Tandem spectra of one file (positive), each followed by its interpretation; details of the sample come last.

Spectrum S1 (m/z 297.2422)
High (30-100%): 67.0546 [C5H7+],81.0701 [C6H9+],95.0855 [C7H11+],107.0856 [C8H11+],109.1012 [C8H13+],121.1013 [C9H13+],163.1480 [C12H19+],232.9284,250.9384,279.2311 [C18H31O2+]. Mid (10-30%): 55.0547 [C4H7+],57.0339 [C3H5O+],69.0703 [C5H9+],71.0494 [C4H7O+],79.0545 [C6H7+],83.0858 [C6H11+],84.9599,85.0650 [C5H9O+],93.0700 [C7H9+],97.1012 [C7H13+],123.1170 [C9H15+],125.0960 [C8H13O+],133.1013 [C10H13+],135.1170 [C10H15+],147.1168 [C11H15+],149.1328 [C11H17+],181.1592 [C12H21O+],204.9330,214.9173,251.1239,261.2197. Low (0-10%): 137.1329 [C10H17+],161.1328 [C12H17+],176.9385,273.9555,297.2407 [C18H33O3+ precursor].
Call: Composition C18H33O3+; not identified further. Confidence 1.00. Retention time: 6.4 min.

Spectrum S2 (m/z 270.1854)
High (30-100%): 270.1853 [C18H24NO+ precursor]. Mid (10-30%): 71.0858 [C5H11+],95.0853 [C7H11+],228.1383 [C15H18NO+],242.1532 [C16H20NO+],242.1902 [C17H24N+]. Low (0-10%): 57.0703 [C4H9+],60.0450 [C2H6NO+],69.0703 [C5H9+],81.0700 [C6H9+],83.0855 [C6H11+],84.9834,93.0698 [C7H9+],99.0806 [C6H11O+],106.9739,107.0859 [C8H11+],109.1012 [C8H13+],119.9769,132.0805 [C9H10N+],135.1169 [C10H15+],146.0963 [C10H12N+],149.1333 [C11H17+],191.0008,227.1310 [C15H17NO+•],232.9062,241.1464 [C16H19NO+•].
Call: Tentative composition C18H24NO+. This ion alone may not settle the call. Confidence 0.82. Retention time: 6.4 min.

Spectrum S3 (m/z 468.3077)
High (30-100%): 184.0734 [C5H15NO4P+]. Mid (10-30%): 86.0965 [C5H12N+],104.1070 [C5H14NO+].
Call: [M+H]+ of LPC 14:0, C22H46NO7P (rule-based lipid annotation). Retention time: 6.4 min.

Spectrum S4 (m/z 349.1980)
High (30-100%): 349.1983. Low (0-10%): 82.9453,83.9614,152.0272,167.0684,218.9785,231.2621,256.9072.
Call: No annotation. Retention time: 6.4 min.

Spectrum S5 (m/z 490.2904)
High (30-100%): 104.1070 [C5H14NO+],431.2172 [C19H37NaO7P+]. Mid (10-30%): 86.0966 [C5H12N+],146.9818 [C2H5NaO4P+]. Low (0-10%): 105.1106,285.2422 [C17H33O3+],432.2189,490.2907 [C22H46NNaO7P+ precursor].
Call: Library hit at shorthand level: LPC 14:0 | C22H46NO7P | [M+Na]+. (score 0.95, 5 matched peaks). Retention time: 6.5 min.

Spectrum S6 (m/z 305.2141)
High (30-100%): 287.2039 [C16H31O2S+]. Mid (10-30%): 55.0548 [C4H7+],69.0702 [C5H9+],81.0701 [C6H9+],83.0858 [C6H11+],95.0855 [C7H11+],97.1013 [C7H13+]. Low (0-10%): 57.0704 [C4H9+],61.0111 [C2H5S+],67.0546,75.0265 [C3H7S+],84.9599,93.0701 [C7H9+],107.0855 [C8H11+],109.1013 [C8H13+],111.1171,115.0749,121.1012 [C9H13+],123.1166 [C9H15+],133.1014 [C10H13+],135.1167 [C10H15+],149.1328,199.0642,241.1111,258.8821,259.1212,259.2091,263.1612,288.2064,305.2096.
Call: Ion C16H33O3S+, likely [M+H]+ of C16H32O3S; structure open. Confidence 0.95. Retention time: 6.5 min.

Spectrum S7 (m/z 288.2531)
High (30-100%): 88.0757 [C4H10NO+],106.0863 [C4H12NO2+]. Mid (10-30%): 227.2006 [C14H27O2+],288.2533 [C16H34NO3+ precursor]. Low (0-10%): 57.0703 [C4H9+],70.0654 [C4H8N+],71.0858 [C5H11+],90.9766,109.1012 [C8H13+],270.2426 [C16H32NO2+].
Call: C16H33NO3, seen as [M+H]+. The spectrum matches Lauryl diethanolamide, CCCCCCCCCCCC(=O)N(CCO)CCO (MSI level 2). Chain isomers are possible. (Lipids and lipid-like molecules / Fatty Acyls). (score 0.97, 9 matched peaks). Retention time: 6.5 min.

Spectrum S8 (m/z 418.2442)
High (30-100%): 111.0439 [C6H7O2+],129.0547 [C6H9O3+],147.0652 [C6H11O4+],201.1121 [C10H17O4+]. Mid (10-30%): 55.0548 [C4H7+],101.0598 [C5H9O2+],119.0856,183.1016 [C10H15O3+],401.2171 [C20H33O8+]. Low (0-10%): 70.0655,120.0891,156.0765,168.1282,170.9658,202.1157,311.1485,329.1569,378.1861.
Call: Tentative: (AA-BD)2 cylic (C20H32O8, [M+NH4]+), O=C1CCCCC(=O)OCCCCOC(=O)CCCCC(=O)OCCCCO1, or a close isomer. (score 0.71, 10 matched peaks). Retention time: 6.5 min.

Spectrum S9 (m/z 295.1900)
High (30-100%): 57.0703 [C4H9+],85.0285 [C4H5O2+],85.1013 [C6H13+],101.0235 [C4H5O3+],165.1275 [C11H17O+],175.1117 [C12H15O+],193.1226 [C12H17O2+],221.1172 [C13H17O3+],277.2157. Mid (10-30%): 55.0548 [C4H7+],67.0546 [C5H7+],69.0702 [C5H9+],81.0701 [C6H9+],83.0856 [C6H11+],91.0542 [C7H7+],93.0700 [C7H9+],95.0492 [C6H7O+],95.0855 [C7H11+],97.0650 [C6H9O+],97.1011 [C7H13+],107.0854 [C8H11+],109.1012 [C8H13+],113.0960 [C7H13O+],119.0856 [C9H11+],121.1011 [C9H13+],123.1170 [C9H15+],133.0648 [C9H9O+],133.1012 [C10H13+],139.1114 [C9H15O+],147.1168 [C11H15+],149.0962 [C10H13O+],151.1123 [C10H15O+],179.1071 [C11H15O2+],179.1426 [C12H19O+],239.1276 [C13H19O4+],295.1904 [C17H27O4+ precursor].
Call: Composition C17H27O4+; not identified further. Confidence 0.99. Retention time: 6.5 min.

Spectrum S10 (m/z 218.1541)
High (30-100%): 120.0444 [C7H6NO+],200.1434 [C14H18N+],218.1542 [C14H20NO+ precursor]. Mid (10-30%): 158.0965 [C11H12N+],171.1042 [C12H13N+•]. Low (0-10%): 101.0962,106.0650 [C7H8N+],118.0649,121.0479,121.1016,130.0651 [C9H8N+],133.1009,134.0599,135.1169,135.9265,144.0809,146.0968,148.1119 [C10H14N+],153.9372,156.0811,161.1317,164.1064,172.1123,172.9523,201.1467.
Call: Ion C14H20NO+, likely [M+H]+ of C14H19NO; structure open. Confidence 0.73. Retention time: 6.5 min.

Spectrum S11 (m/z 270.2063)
High (30-100%): 83.0857 [C6H11+],139.1481 [C10H19+]. Mid (10-30%): 57.0703 [C4H9+],69.0701 [C5H9+],81.0700 [C6H9+],228.1380,242.1539,242.1900. Low (0-10%): 55.0546 [C4H7+],95.0856 [C7H11+],97.1011 [C7H13+],135.1164,146.0967 [C10H12N+],158.1906 [C10H24N+],214.1232.
Call: Composition C15H28NO3+; not identified further. Likely class: Carboxylic acids and derivatives. Confidence 1.00. Retention time: 6.5 min.

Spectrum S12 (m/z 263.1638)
High (30-100%): 71.0858 [C5H11+],99.0805 [C6H11O+],123.0441 [C7H7O2+],165.0912 [C10H13O2+],179.1065 [C11H15O2+],263.1641 [C16H23O3+ precursor]. Mid (10-30%): 67.0546 [C5H7+],79.0545 [C6H7+],81.0336 [C5H5O+],81.0701 [C6H9+],93.0700 [C7H9+],95.0857 [C7H11+],107.0856 [C8H11+],109.1012 [C8H13+],119.0857 [C9H11+],121.1013 [C9H13+],133.1012 [C10H13+],135.1168 [C10H15+],137.0961 [C9H13O+],235.1680. Low (0-10%): 69.0702 [C5H9+],91.0545 [C7H7+],105.0701 [C8H9+],116.0707,120.0812,135.0808 [C9H11O+],147.0802 [C10H11O+],147.1172 [C11H15+],149.1330 [C11H17+],161.0960,161.1319,199.0644,207.1750 [C14H23O+],219.1385,245.1529 [C16H21O2+],245.1899.
Call: Composition C16H23O3+; not identified further. Confidence 0.98. Retention time: 6.5 min.

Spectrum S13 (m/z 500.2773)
High (30-100%): 62.0605 [C2H8NO+],91.0542 [C7H7+],95.0856 [C7H11+],359.2581 [C23H35O3+]. Mid (10-30%): 67.0545 [C5H7+],79.0544 [C6H7+],81.0699 [C6H9+],93.0699 [C7H9+],98.9843 [H4O4P+],105.0701 [C8H9+],107.0856 [C8H11+],117.0699 [C9H9+],119.0854 [C9H11+],121.1012 [C9H13+],129.0544 [C6H9O3+],131.0855 [C10H11+],133.1011 [C10H13+],145.1014 [C11H13+],159.1167 [C12H15+]. Low (0-10%): 55.0546 [C4H7+],70.0655 [C4H8N+],86.0966,109.1015 [C8H13+],129.0704 [C10H9+],143.0862 [C11H11+],157.1016 [C12H13+],170.1070,173.0207 [C3H10O6P+],183.1165 [C14H15+],201.1642 [C15H21+],256.1301 [C9H23NO5P+],267.2108 [C20H27+],315.2703,328.2654,360.2603,437.1306.
Call: [M+H]+ of LPE 20:5, C25H42NO7P (rule-based lipid annotation). Retention time: 6.6 min.

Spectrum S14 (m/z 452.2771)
High (30-100%): 311.2576 [C19H35O3+]. Mid (10-30%): 62.0604 [C2H8NO+],280.2628 [C18H34NO+]. Low (0-10%): 55.0547,57.0340,57.0704,67.0546 [C5H7+],69.0702 [C5H9+],81.0700 [C6H9+],83.0856 [C6H11+],93.0699,95.0856 [C7H11+],97.1012 [C7H13+],107.0857,109.1012,121.1010 [C9H13+],123.1166,135.1168 [C10H15+],155.0104 [C3H8O5P+],237.2212 [C16H29O+],312.2610.
Call: Fragments are those of a lysophosphatidylethanolamine. Mass fits LPE 16:1, C21H42NO7P, as [M+H]+. Retention time: 6.6 min.

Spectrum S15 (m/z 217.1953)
High (30-100%): 161.1325 [C12H17+],217.1952 [C16H25+ precursor]. Mid (10-30%): 81.0700 [C6H9+],93.0699 [C7H9+],95.0854 [C7H11+],109.1012 [C8H13+],119.0853 [C9H11+],120.0443,121.1011 [C9H13+],133.1012 [C10H13+],135.1171 [C10H15+],135.9264,147.1170 [C11H15+],153.9368,175.1482 [C13H19+]. Low (0-10%): 55.0547 [C4H7+],57.0705 [C4H9+],67.0545 [C5H7+],69.0701 [C5H9+],71.0861 [C5H11+],72.0811,79.0543 [C6H7+],91.0543 [C7H7+],97.1011 [C7H13+],105.0701 [C8H9+],107.0852 [C8H11+],121.1233,123.1167 [C9H15+],149.0124,149.1326 [C11H17+],151.9401,176.9534,185.1028,189.1619,200.1435,214.9957.
Call: Composition C16H25+; not identified further. Confidence 1.00. Retention time: 6.6 min.

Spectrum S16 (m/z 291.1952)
High (30-100%): 291.1947 [C18H27O3+ precursor]. Mid (10-30%): 57.0703 [C4H9+],67.0546 [C5H7+],79.0546 [C6H7+],81.0699 [C6H9+],93.0700 [C7H9+],95.0855 [C7H11+],107.0492 [C7H7O+],111.0805 [C7H11O+],119.0855 [C9H11+],121.0647 [C8H9O+],121.1012 [C9H13+],163.1121 [C11H15O+],245.1908,251.1645,273.1842 [C18H25O2+]. Low (0-10%): 57.0339,69.0703 [C5H9+],85.0650 [C5H9O+],91.0541 [C7H7+],95.0491 [C6H7O+],107.0858 [C8H11+],109.1015 [C8H13+],131.0852 [C10H11+],133.1013 [C10H13+],135.0807 [C9H11O+],135.1170 [C10H15+],145.1008 [C11H13+],147.0805 [C10H11O+],161.0964 [C11H13O+],165.0919 [C10H13O2+],171.1179,179.1071 [C11H15O2+],195.1010,227.0971,263.2010.
Call: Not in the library, but it fragments like FA 18:4 offset by +13.9793 = +O -H2. Likely C18H26O3, observed as [M+H]+. The scaffold is a hypothesis. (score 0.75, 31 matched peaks). Retention time: 6.6 min.

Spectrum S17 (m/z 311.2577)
High (30-100%): 69.0702 [C5H9+],81.0701 [C6H9+],83.0857 [C6H11+],95.0855 [C7H11+],97.1013 [C7H13+],311.2577 [C19H35O3+ precursor]. Mid (10-30%): 55.0548 [C4H7+],57.0340 [C3H5O+],57.0704 [C4H9+],67.0546 [C5H7+],71.0859 [C5H11+],93.0699 [C7H9+],107.0855 [C8H11+],109.1012 [C8H13+],121.1012 [C9H13+],123.1170 [C9H15+],135.1168 [C10H15+],149.1331 [C11H17+],237.2216 [C16H29O+]. Low (0-10%): 71.0494 [C4H7O+],79.0543 [C6H7+],83.0492 [C5H7O+],85.1012 [C6H13+],97.0647 [C6H9O+],111.0803 [C7H11O+],111.1168 [C8H15+],125.0964 [C8H13O+],137.1327 [C10H17+],139.1124 [C9H15O+],156.0771,163.1481 [C12H19+],177.1272,219.2103 [C16H27+],252.2325,255.1266,273.1367.
Call: Composition C19H35O3+; not identified further. Likely class: Glycerolipids. May be an in-source fragment. Confidence 1.00. Retention time: 6.6 min.

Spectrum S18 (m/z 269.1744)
High (30-100%): 67.0546 [C5H7+],69.0702 [C5H9+],79.0543 [C6H7+],81.0700 [C6H9+],93.0700 [C7H9+],107.0855 [C8H11+],135.1168 [C10H15+],269.1746 [C15H25O4+ precursor]. Mid (10-30%): 57.0704 [C4H9+],71.0859 [C5H11+],83.0856 [C6H11+],95.0856 [C7H11+],97.0648 [C6H9O+],99.0443 [C5H7O2+],109.1012 [C8H13+],136.0616,155.1433 [C10H19O+],195.1379 [C12H19O2+],251.1997. Low (0-10%): 55.0547 [C4H7+],57.0340 [C3H5O+],85.0649 [C5H9O+],85.1009,121.1010 [C9H13+],123.1168 [C9H15+],135.0808,141.1279 [C9H17O+],151.1483,153.1277 [C10H17O+],180.0035,215.1795,223.2065,253.0929,254.0961.
Call: Composition C15H25O4+; not identified further. Confidence 0.99. Retention time: 6.7 min.

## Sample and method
Source given for the study: food fermentation metagenome
MS platform: Q Exactive
Preparation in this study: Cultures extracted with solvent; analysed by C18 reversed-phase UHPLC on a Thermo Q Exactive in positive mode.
Method: C18 RP-UHPLC positive, Q Exactive
Project: cheese cultures - Jan 2018
